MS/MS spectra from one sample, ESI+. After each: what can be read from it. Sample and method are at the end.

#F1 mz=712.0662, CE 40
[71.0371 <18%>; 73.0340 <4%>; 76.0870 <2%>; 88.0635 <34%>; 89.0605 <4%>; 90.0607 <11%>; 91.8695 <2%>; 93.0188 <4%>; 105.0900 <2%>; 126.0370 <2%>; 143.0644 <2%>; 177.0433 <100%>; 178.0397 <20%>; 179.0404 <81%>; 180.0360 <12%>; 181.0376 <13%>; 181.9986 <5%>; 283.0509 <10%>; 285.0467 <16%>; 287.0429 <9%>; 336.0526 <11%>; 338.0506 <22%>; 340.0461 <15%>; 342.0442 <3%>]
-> Not annotated. RT = 419 s

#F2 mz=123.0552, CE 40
[80.0494 <6%> = C5H6N+ (loss of HNCO); 90.0956 <1%>; 91.8700 <2%>; 96.0443 <2%> = C5H6NO+ (loss of HCN); 97.9451 <1%>; 123.0552 <100%> = C6H7N2O+ (precursor)]
-> Likely formula C6H6N2O ([M+H]+, ion C6H7N2O+). RT = 420 s.
Candidates for C6H6N2O [M+H]+, with the chance of each: Nicotinamide, NC(=O)c1cccnc1 (0.30); Isonicotinamide, NC(=O)c1ccncc1 (0.30); not listed (0.40)

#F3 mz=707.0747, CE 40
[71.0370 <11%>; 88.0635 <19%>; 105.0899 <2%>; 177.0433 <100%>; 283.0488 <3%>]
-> No confident match or formula. RT = 421 s

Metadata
Source: Homo sapiens
Mass spectrometer: Thermo Q Exactive Plus Orbitrap
Preparation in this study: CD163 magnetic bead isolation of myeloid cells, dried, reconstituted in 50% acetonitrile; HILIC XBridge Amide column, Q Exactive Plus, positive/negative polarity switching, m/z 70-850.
Run details: material: peripheral blood myeloid cells; clinical group: glioblastoma; chromatography: HILIC; Water''s Xbridge amide (100 x 3mm, 3.5 um); treatment: PBMC
Data set: Title: Myeloid cell-derived creatine in the hypoxic niche promotes glioblastoma growth
Repository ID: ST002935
